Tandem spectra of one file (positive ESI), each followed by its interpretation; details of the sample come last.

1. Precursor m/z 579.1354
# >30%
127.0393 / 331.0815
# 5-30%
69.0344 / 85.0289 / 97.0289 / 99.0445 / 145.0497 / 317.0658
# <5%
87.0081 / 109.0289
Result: Likely formula C26H26O15 ([M+H]+, ion C26H27O15+). Class: Flavonoids. It comes off at 5.9 min.
Peaks:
  69.0344 C4H5O+
  85.0289 C4H5O2+
  97.0289 C5H5O2+
  99.0445 C5H7O2+
  109.0289 C6H5O2+
  127.0393 C6H7O3+
  145.0497 C6H9O4+
  317.0658 C16H13O7+
  331.0815 C17H15O7+
Chance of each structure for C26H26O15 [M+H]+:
  0.12 COc1cc(O)c2c(=O)c(OC3OC(COC(=O)CC(=O)O)C(O)C(O)C3O)c(-c3ccc(O)c(OC)c3)oc2c1 (in silico)
  0.88 not listed

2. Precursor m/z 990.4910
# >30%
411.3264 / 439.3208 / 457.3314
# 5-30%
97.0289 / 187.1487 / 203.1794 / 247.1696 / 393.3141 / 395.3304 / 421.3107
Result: Likely formula C47H72O21 ([M+NH4]+, ion C47H76NO21+). It comes off at 5.6 min.
Peaks:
  97.0289 C5H5O2+
  187.1487 C14H19+
  203.1794 C15H23+
  247.1696 C16H23O2+
  393.3141 C28H41O+
  395.3304 C28H43O+
  411.3264 C28H43O2+
  421.3107 C29H41O2+
  439.3208 C29H43O3+
  457.3314 C29H45O4+

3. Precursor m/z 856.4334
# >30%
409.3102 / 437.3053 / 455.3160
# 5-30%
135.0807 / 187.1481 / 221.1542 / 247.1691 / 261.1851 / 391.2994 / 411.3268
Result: Likely formula C42H62O17 ([M+NH4]+, ion C42H66NO17+). It comes off at 5.5 min.
Peaks:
  135.0807 C9H11O+
  187.1481 C14H19+
  221.1542 C14H21O2+
  247.1691 C16H23O2+
  261.1851 C17H25O2+
  391.2994 C28H39O+
  409.3102 C28H41O2+
  411.3268 C28H43O2+
  437.3053 C29H41O3+
  455.3160 C29H43O4+

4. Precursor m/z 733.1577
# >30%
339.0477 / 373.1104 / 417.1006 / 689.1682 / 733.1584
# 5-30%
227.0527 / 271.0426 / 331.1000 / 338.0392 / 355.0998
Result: Likely formula C31H34O19 ([M+Na]+, ion C31H34NaO19+). Class: Flavonoids. It comes off at 5.2 min.
Peaks:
  227.0527 C8H12NaO6+
  271.0426 C9H12NaO8+
  331.1000 C12H20NaO9+
  338.0392 C16H11NaO7+•
  339.0477 C16H12NaO7+
  355.0998 C14H20NaO9+
  373.1104 C14H22NaO10+
  417.1006 C15H22NaO12+
  689.1682 C30H34NaO17+ (loss of CO2)
  733.1584 C31H34NaO19+ precursor
Chance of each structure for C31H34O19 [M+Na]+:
  0.12 COc1cc(-c2oc3cc(O)cc(O)c3c(=O)c2OC2OC(COC(=O)CC(=O)O)C(O)C(O)C2OC2OC(C)C(O)C(O)C2O)ccc1O (in silico)
  0.88 not listed

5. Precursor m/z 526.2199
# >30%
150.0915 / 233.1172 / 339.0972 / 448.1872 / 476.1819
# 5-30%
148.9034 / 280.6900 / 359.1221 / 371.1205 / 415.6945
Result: No annotation. It comes off at 5.9 min.

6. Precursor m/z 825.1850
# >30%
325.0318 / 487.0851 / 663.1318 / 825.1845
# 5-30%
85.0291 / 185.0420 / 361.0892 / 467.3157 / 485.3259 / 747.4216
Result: Likely formula C37H38O20 ([M+Na]+, ion C37H38NaO20+). Class: Flavonoids. It comes off at 4.6 min.
Peaks:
  85.0291 C4H5O2+
  185.0420 C6H10NaO5+
  325.0318 C15H10NaO7+
  361.0892 C16H18NaO8+
  487.0851 C21H20NaO12+
  663.1318 C31H28NaO15+
  825.1845 C37H38NaO20+ precursor

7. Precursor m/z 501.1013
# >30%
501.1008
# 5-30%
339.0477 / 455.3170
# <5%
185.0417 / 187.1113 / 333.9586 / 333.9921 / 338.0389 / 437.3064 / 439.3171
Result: Ion formula C22H22NaO12+; adduct and structure open. It comes off at 5.4 min.
Peaks:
  185.0417 C6H10NaO5+
  187.1113 C13H15O+
  338.0389 C16H11NaO7+•
  339.0477 C16H12NaO7+
  501.1008 C22H22NaO12+ precursor

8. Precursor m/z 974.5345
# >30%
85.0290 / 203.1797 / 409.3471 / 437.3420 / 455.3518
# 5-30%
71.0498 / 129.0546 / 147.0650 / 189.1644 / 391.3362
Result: Likely formula C48H76O19 ([M+NH4]+, ion C48H80NO19+). Class: Prenol lipids. It comes off at 6.0 min.
Peaks:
  71.0498 C4H7O+
  85.0290 C4H5O2+
  129.0546 C6H9O3+
  147.0650 C6H11O4+
  189.1644 C14H21+
  203.1797 C15H23+
  391.3362 C29H43+
  409.3471 C29H45O+
  437.3420 C30H45O2+
  455.3518 C30H47O3+
Chance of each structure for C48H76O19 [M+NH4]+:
  0.13 CC1OC(OC2C(O)C(OC3C(O)CC4(C)C(CCC5(C)C4CC=C4C6CC(C)(C)CCC6(C(=O)OC6OC(CO)C(O)C(O)C6O)CCC45C)C3(C)C)OC(C(=O)O)C2O)C(O)C(O)C1O
  0.87 not listed

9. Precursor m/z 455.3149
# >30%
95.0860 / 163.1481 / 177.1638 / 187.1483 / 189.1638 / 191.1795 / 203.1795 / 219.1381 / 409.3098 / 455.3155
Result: Ion formula C29H43O4+; adduct and structure open. Class: Prenol lipids. Possibly formed in the source. May be an in-source fragment of scan 3. It comes off at 5.5 min.
Peaks:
  95.0860 C7H11+
  163.1481 C12H19+
  177.1638 C13H21+
  187.1483 C14H19+
  189.1638 C14H21+
  191.1795 C14H23+
  203.1795 C15H23+
  219.1381 C14H19O2+
  409.3098 C28H41O2+ (loss of CH2O2)
  455.3155 C29H43O4+ precursor

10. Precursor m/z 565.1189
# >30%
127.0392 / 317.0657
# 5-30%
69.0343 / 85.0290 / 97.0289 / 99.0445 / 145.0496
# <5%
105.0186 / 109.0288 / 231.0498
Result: Isorhamnetin 3-(6''-malonylglucoside), COc1cc(-c2oc3cc(O)cc(O)c3c(=O)c2OC2OC(COC(=O)CC(=O)O)C(O)C(O)C2O)ccc1O or a close isomer (C25H24O15, [M+H]+). Class: Flavonoids. It comes off at 5.6 min.
Peaks:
  69.0343 C4H5O+
  85.0290 C4H5O2+
  97.0289 C5H5O2+
  99.0445 C5H7O2+
  127.0392 C6H7O3+
  145.0496 C6H9O4+
  317.0657 C16H13O7+
Chance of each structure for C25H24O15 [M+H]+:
  0.24 Isorhamnetin 3-(6''-malonylglucoside), COc1cc(-c2oc3cc(O)cc(O)c3c(=O)c2OC2OC(COC(=O)CC(=O)O)C(O)C(O)C2O)ccc1O
  0.76 not listed

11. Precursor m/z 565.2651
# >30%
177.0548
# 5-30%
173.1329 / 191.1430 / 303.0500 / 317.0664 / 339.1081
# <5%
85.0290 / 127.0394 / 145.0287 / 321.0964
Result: Ion formula C29H41O11+; adduct and structure open. It comes off at 4.7 min.
Peaks:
  145.0287 C9H5O2+
  173.1329 C13H17+
  177.0548 C10H9O3+
  191.1430 C13H19O+
  303.0500 C15H11O7+
  317.0664 C16H13O7+
  339.1081 C16H19O8+

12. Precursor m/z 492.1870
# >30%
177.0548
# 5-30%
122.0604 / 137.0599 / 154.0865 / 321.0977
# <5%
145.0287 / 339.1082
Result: Likely formula C24H29NO10 ([M+H]+, ion C24H30NO10+). It comes off at 4.0 min.
Peaks:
  122.0604 C7H8NO+
  137.0599 C8H9O2+
  154.0865 C8H12NO2+
  177.0548 C10H9O3+
  321.0977 C16H17O7+
  339.1082 C16H19O8+

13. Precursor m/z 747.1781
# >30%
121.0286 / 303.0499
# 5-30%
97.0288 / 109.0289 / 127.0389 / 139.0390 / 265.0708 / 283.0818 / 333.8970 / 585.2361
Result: Likely formula C34H34O19 ([M+H]+, ion C34H35O19+). Class: Flavonoids. It comes off at 4.4 min.
Peaks:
  97.0288 C5H5O2+
  109.0289 C6H5O2+
  121.0286 C7H5O2+
  127.0389 C6H7O3+
  139.0390 C7H7O3+
  265.0708 C13H13O6+
  283.0818 C13H15O7+
  303.0499 C15H11O7+

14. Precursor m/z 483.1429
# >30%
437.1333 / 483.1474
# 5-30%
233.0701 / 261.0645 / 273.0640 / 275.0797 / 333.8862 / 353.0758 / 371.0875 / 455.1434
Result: Unknown. It comes off at 3.6 min.

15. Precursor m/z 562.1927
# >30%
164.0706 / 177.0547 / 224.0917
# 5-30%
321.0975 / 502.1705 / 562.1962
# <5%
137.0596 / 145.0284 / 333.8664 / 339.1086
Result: Likely formula C27H31NO12 ([M+H]+, ion C27H32NO12+). It comes off at 3.9 min.
Peaks:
  137.0596 C8H9O2+
  145.0284 C9H5O2+
  164.0706 C9H10NO2+
  177.0547 C10H9O3+
  224.0917 C11H14NO4+
  321.0975 C16H17O7+
  339.1086 C16H19O8+
  502.1705 C25H28NO10+ (loss of C2H4O2)
  562.1962 C27H32NO12+ precursor

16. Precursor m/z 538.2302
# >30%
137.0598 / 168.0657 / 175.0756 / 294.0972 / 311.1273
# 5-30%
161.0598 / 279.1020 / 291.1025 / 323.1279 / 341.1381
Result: Ion formula C26H36NO11+; adduct and structure open. Class: 2-arylbenzofuran flavonoids. It comes off at 4.4 min.
Peaks:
  137.0598 C8H9O2+
  161.0598 C10H9O2+
  168.0657 C8H10NO3+
  175.0756 C11H11O2+
  279.1020 C18H15O3+
  291.1025 C19H15O3+
  294.0972 C14H16NO6+
  311.1273 C19H19O4+
  341.1381 C20H21O5+

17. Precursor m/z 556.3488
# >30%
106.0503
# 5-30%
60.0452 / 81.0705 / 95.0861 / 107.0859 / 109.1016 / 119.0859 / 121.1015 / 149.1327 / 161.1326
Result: Ion formula C29H50NO9+; adduct and structure open. It comes off at 5.8 min.
Peaks:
  60.0452 C2H6NO+
  81.0705 C6H9+
  95.0861 C7H11+
  106.0503 C3H8NO3+
  107.0859 C8H11+
  109.1016 C8H13+
  119.0859 C9H11+
  121.1015 C9H13+
  149.1327 C11H17+
  161.1326 C12H17+

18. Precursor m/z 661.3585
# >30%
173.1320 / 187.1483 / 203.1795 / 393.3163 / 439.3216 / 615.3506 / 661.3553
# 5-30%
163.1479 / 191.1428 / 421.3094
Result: Ion formula C36H53O11+; adduct and structure open. It comes off at 5.6 min.
Peaks:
  163.1479 C12H19+
  173.1320 C13H17+
  187.1483 C14H19+
  191.1428 C13H19O+
  203.1795 C15H23+
  393.3163 C28H41O+
  421.3094 C29H41O2+
  439.3216 C29H43O3+
  661.3553 C36H53O11+ precursor

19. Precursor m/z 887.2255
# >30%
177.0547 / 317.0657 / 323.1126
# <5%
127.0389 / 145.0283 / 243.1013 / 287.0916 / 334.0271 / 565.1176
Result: Ion formula C41H43O22+; adduct and structure open. Class: Flavonoids. It comes off at 6.0 min.
Peaks:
  177.0547 C10H9O3+
  287.0916 C16H15O5+
  317.0657 C16H13O7+
  323.1126 C16H19O7+

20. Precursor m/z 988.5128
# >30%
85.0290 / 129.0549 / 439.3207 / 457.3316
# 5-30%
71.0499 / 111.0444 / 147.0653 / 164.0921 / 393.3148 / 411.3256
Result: Likely formula C48H74O20 ([M+NH4]+, ion C48H78NO20+). Class: Prenol lipids. It comes off at 5.8 min.
Peaks:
  71.0499 C4H7O+
  85.0290 C4H5O2+
  111.0444 C6H7O2+
  129.0549 C6H9O3+
  147.0653 C6H11O4+
  164.0921 C6H14NO4+
  393.3148 C28H41O+
  411.3256 C28H43O2+
  439.3207 C29H43O3+
  457.3316 C29H45O4+
Chance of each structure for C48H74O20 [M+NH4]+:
  0.49 CC1OC(OC2C(OC(=O)C34CCC(C)(C)CC3C3=CCC5C6(C)CC(O)C(OC7OC(C(=O)O)C(O)C(O)C7O)C(C)(C(=O)O)C6CCC5(C)C3(C)CC4)OC(C)C(O)C2O)C(O)C(O)C1O
  0.51 not listed

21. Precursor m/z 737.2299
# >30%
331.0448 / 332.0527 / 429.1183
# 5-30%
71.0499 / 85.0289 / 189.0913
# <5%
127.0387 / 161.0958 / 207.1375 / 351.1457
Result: Ion formula probably C34H41O18+. It comes off at 5.4 min.
Peaks:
  71.0499 C4H7O+
  85.0289 C4H5O2+
  161.0958 C11H13O+
  189.0913 C12H13O2+
  331.0448 C16H11O8+
  332.0527 C16H12O8+•
  429.1183 C22H21O9+

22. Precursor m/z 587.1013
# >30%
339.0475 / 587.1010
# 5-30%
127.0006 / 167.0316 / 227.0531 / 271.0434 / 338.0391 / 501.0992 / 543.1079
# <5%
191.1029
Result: Likely formula C25H24O15 ([M+Na]+, ion C25H24NaO15+). Class: Flavonoids. It comes off at 5.8 min.
Peaks:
  127.0006 C3H4NaO4+
  167.0316 C6H8NaO4+
  227.0531 C8H12NaO6+
  271.0434 C9H12NaO8+
  338.0391 C16H11NaO7+•
  339.0475 C16H12NaO7+
  501.0992 C22H22NaO12+ (loss of C3H2O3)
  587.1010 C25H24NaO15+ precursor
Chance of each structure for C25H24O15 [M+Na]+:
  0.23 Isorhamnetin 3-(6''-malonylglucoside), COc1cc(-c2oc3cc(O)cc(O)c3c(=O)c2OC2OC(COC(=O)CC(=O)O)C(O)C(O)C2O)ccc1O
  0.09 COc1cc(O)c2c(=O)c(OC3OC(COC(=O)CC(=O)O)C(O)C(O)C3O)c(-c3ccc(O)c(O)c3)oc2c1 (in silico)
  0.03 COc1ccc(-c2oc3cc(O)cc(O)c3c(=O)c2OC2OC(COC(=O)CC(=O)O)C(O)C(O)C2O)cc1O (in silico)
  0.65 not listed

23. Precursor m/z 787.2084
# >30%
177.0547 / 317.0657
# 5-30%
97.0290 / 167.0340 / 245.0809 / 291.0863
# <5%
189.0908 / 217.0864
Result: Ion formula C37H39O19+; adduct and structure open. Class: Flavonoids. It comes off at 5.6 min.
Peaks:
  97.0290 C5H5O2+
  167.0340 C8H7O4+
  177.0547 C10H9O3+
  245.0809 C14H13O4+
  291.0863 C15H15O6+
  317.0657 C16H13O7+

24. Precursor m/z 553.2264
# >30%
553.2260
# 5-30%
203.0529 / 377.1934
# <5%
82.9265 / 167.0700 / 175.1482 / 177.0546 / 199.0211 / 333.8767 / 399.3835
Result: Likely formula C25H38O12 ([M+Na]+, ion C25H38NaO12+). Class: Organooxygen compounds. It comes off at 4.4 min.
Peaks:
  167.0700 C9H11O3+
  175.1482 C13H19+
  177.0546 C10H9O3+
  199.0211 C6H8NaO6+
  203.0529 C6H12NaO6+
  377.1934 C19H30NaO6+
  553.2260 C25H38NaO12+ precursor

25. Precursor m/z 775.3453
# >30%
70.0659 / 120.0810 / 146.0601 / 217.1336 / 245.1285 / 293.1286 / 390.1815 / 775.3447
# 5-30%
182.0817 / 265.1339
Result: Likely formula C43H46N6O8 ([M+H]+, ion C43H47N6O8+). It comes off at 5.2 min.
Peaks:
  70.0659 C4H8N+
  120.0810 C8H10N+
  146.0601 C9H8NO+
  182.0817 C9H12NO3+
  217.1336 C13H17N2O+
  245.1285 C14H17N2O2+
  265.1339 C17H17N2O+
  293.1286 C18H17N2O2+
  390.1815 C23H24N3O3+
  775.3447 C43H47N6O8+ precursor

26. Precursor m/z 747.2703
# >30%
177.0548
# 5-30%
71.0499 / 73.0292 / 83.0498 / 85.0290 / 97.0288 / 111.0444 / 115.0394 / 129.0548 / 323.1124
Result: Ion formula probably C33H47O19+. It comes off at 6.6 min.
Peaks:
  71.0499 C4H7O+
  73.0292 C3H5O2+
  83.0498 C5H7O+
  85.0290 C4H5O2+
  97.0288 C5H5O2+
  111.0444 C6H7O2+
  115.0394 C5H7O3+
  129.0548 C6H9O3+
  177.0548 C10H9O3+
  323.1124 C16H19O7+

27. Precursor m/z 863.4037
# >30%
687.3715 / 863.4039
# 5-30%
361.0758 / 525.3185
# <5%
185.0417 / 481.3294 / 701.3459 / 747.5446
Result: Likely formula C42H64O17 ([M+Na]+, ion C42H64NaO17+). Class: Prenol lipids. It comes off at 5.6 min.
Peaks:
  185.0417 C6H10NaO5+
  481.3294 C29H46NaO4+
  525.3185 C30H46NaO6+
  687.3715 C36H56NaO11+
  863.4039 C42H64NaO17+ precursor
Chance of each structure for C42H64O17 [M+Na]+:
  0.07 CC1(C)CCC2(C(=O)OC3OC(CO)C(O)C(O)C3O)CCC3(C)C(=CCC4C5(C)CC(O)C(OC6OC(C(=O)O)C(O)C(O)C6O)C(C)(C(=O)O)C5CCC43C)C2C1
  0.05 CC1(C)CCC2(C(=O)OC3OC(CO)C(O)C(O)C3O)CCC3(C)C(=CCC4C5(C)CC(O)C(OC6OC(C(=O)O)C(O)C(O)C6O)C(C)(C=O)C5CCC43C)C2C1O (in silico)
  0.04 CC1CCC2(C(=O)OC3OC(CO)C(O)C(O)C3O)CCC3(C)C(=CCC4C5(C)CC(O)C(OC6OC(C(=O)O)C(O)C(O)C6O)C(C)(C=O)C5CCC43C)C2C1(C)O (in silico)
  0.84 not listed

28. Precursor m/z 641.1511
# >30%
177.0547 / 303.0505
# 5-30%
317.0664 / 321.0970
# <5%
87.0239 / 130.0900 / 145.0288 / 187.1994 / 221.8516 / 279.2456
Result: Ion formula C31H29O15+; adduct and structure open. Class: Flavonoids. It comes off at 4.7 min.
Peaks:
  145.0288 C9H5O2+
  177.0547 C10H9O3+
  303.0505 C15H11O7+
  317.0664 C16H13O7+
  321.0970 C16H17O7+

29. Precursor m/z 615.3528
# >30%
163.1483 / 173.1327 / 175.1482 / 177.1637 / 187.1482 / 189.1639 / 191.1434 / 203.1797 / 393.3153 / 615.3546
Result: Ion formula C35H51O9+; adduct and structure open. It comes off at 5.6 min.
Peaks:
  163.1483 C12H19+
  173.1327 C13H17+
  175.1482 C13H19+
  177.1637 C13H21+
  187.1482 C14H19+
  189.1639 C14H21+
  191.1434 C13H19O+
  203.1797 C15H23+
  393.3153 C28H41O+
  615.3546 C35H51O9+ precursor

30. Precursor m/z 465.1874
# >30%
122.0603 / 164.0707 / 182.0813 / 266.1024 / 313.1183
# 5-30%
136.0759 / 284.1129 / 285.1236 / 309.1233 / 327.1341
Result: Likely formula C22H28N2O9 ([M+H]+, ion C22H29N2O9+). It comes off at 4.4 min.
Peaks:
  122.0603 C7H8NO+
  136.0759 C8H10NO+
  164.0707 C9H10NO2+
  182.0813 C9H12NO3+
  266.1024 C13H16NO5+
  284.1129 C13H18NO6+
  285.1236 C16H17N2O3+
  313.1183 C17H17N2O4+
  327.1341 C18H19N2O4+

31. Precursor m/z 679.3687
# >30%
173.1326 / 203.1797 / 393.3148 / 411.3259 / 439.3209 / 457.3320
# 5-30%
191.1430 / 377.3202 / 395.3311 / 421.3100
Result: Likely formula C36H54O12 ([M+H]+, ion C36H55O12+). It comes off at 5.6 min.
Peaks:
  173.1326 C13H17+
  191.1430 C13H19O+
  203.1797 C15H23+
  377.3202 C28H41+
  393.3148 C28H41O+
  395.3311 C28H43O+
  411.3259 C28H43O2+
  421.3100 C29H41O2+
  439.3209 C29H43O3+
  457.3320 C29H45O4+

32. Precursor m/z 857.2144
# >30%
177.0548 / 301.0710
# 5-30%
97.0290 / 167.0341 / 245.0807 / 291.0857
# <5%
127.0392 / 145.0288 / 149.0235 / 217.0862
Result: Ion formula C40H41O21+; adduct and structure open. Class: Flavonoids. It comes off at 5.9 min.
Peaks:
  97.0290 C5H5O2+
  167.0341 C8H7O4+
  177.0548 C10H9O3+
  245.0807 C14H13O4+
  291.0857 C15H15O6+
  301.0710 C16H13O6+

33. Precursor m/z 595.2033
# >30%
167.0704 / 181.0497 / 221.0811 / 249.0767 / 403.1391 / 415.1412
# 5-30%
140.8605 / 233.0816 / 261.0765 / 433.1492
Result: Ion formula C28H35O14+; adduct and structure open. Class: Lignan glycosides. It comes off at 3.7 min.
Peaks:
  167.0704 C9H11O3+
  181.0497 C9H9O4+
  221.0811 C12H13O4+
  233.0816 C13H13O4+
  249.0767 C13H13O5+
  261.0765 C14H13O5+
  403.1391 C21H23O8+
  415.1412 C22H23O8+
  433.1492 C22H25O9+

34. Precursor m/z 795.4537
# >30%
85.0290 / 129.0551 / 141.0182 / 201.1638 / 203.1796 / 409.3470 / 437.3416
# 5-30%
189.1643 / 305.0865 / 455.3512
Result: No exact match. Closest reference: alpha-Hederin, CC1OC(OC2C(OC3CCC4(C)C(CCC5(C)C4CC=C4C6CC(C)(C)CCC6(C(=O)O)CCC45C)C3(C)CO)OCC(O)C2O)C(O)C(O)C1O ([M+H]+ 751.4627), shifted by +43.9898 (+CO2). Formula C42H66O14, [M+H]+. The scaffold is a hypothesis. It comes off at 6.0 min.
Peaks:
  85.0290 C4H5O2+
  129.0551 C6H9O3+
  141.0182 C6H5O4+
  189.1643 C14H21+
  201.1638 C15H21+
  203.1796 C15H23+
  409.3470 C29H45O+
  437.3416 C30H45O2+
  455.3512 C30H47O3+

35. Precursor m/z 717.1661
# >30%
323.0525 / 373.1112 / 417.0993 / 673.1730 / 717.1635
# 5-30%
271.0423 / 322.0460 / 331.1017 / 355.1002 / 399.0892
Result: Likely formula C31H34O18 ([M+Na]+, ion C31H34NaO18+). Class: Flavonoids. It comes off at 5.4 min.
Peaks:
  271.0423 C9H12NaO8+
  322.0460 C16H11NaO6+•
  323.0525 C16H12NaO6+
  355.1002 C14H20NaO9+
  373.1112 C14H22NaO10+
  399.0892 C15H20NaO11+
  673.1730 C30H34NaO16+ (loss of CO2)
  717.1635 C31H34NaO18+ precursor
Chance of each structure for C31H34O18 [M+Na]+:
  0.05 COc1cc(O)c2c(=O)c(OC3OC(COC(=O)CC(=O)O)C(O)C(O)C3OC3OC(C)C(O)C(O)C3O)c(-c3ccc(O)cc3)oc2c1 (in silico)
  0.05 COc1ccc(-c2oc3cc(O)cc(O)c3c(=O)c2OC2OC(COC(=O)CC(=O)O)C(O)C(O)C2OC2OC(C)C(O)C(O)C2O)cc1 (in silico)
  0.90 not listed

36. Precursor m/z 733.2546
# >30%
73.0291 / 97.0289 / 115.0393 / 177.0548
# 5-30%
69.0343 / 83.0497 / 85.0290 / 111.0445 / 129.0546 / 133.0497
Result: Ion formula probably C32H45O19+. It comes off at 6.6 min.
Peaks:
  69.0343 C4H5O+
  73.0291 C3H5O2+
  83.0497 C5H7O+
  85.0290 C4H5O2+
  97.0289 C5H5O2+
  111.0445 C6H7O2+
  115.0393 C5H7O3+
  129.0546 C6H9O3+
  133.0497 C5H9O4+
  177.0548 C10H9O3+

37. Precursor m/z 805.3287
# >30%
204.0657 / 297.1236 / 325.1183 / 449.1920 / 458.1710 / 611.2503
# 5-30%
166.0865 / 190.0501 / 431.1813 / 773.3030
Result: Likely formula C41H48N4O13 ([M+H]+, ion C41H49N4O13+). Class: Tetrapyrroles and derivatives. It comes off at 5.4 min.
Peaks:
  166.0865 C9H12NO2+
  190.0501 C10H8NO3+
  204.0657 C11H10NO3+
  297.1236 C17H17N2O3+
  325.1183 C18H17N2O4+
  449.1920 C22H29N2O8+
  458.1710 C26H24N3O5+
  773.3030 C40H45N4O12+ (loss of CH4O)
Chance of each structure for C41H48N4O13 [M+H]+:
  0.26 Ep-PxB-5, C=CC1=C(C)C(=Cc2[nH]c(C3c4[nH]c(Cc5[nH]c(C=O)c(C)c5CCOC5OC(CO)C(O)C(O)C5O)c(C)c4C(=O)C3C(=O)OC)c(CCC(=O)O)c2C)NC1=O
  0.74 not listed

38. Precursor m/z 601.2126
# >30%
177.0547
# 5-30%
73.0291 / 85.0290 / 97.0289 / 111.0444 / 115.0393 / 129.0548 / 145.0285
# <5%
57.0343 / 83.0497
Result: Ion formula C27H37O15+; adduct and structure open. It comes off at 6.6 min.
Peaks:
  57.0343 C3H5O+
  73.0291 C3H5O2+
  83.0497 C5H7O+
  85.0290 C4H5O2+
  97.0289 C5H5O2+
  111.0444 C6H7O2+
  115.0393 C5H7O3+
  129.0548 C6H9O3+
  145.0285 C9H5O2+
  177.0547 C10H9O3+

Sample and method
Sample origin: Celosia argentea
Acquired on: Orbitrap Fusion
Study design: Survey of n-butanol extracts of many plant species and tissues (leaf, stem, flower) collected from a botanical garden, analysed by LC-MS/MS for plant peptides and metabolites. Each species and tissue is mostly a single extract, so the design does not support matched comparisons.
Material: leaf
Setting: botanical garden, adult live plants
Title: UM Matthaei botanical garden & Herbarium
Keywords: Plant peptides
Repository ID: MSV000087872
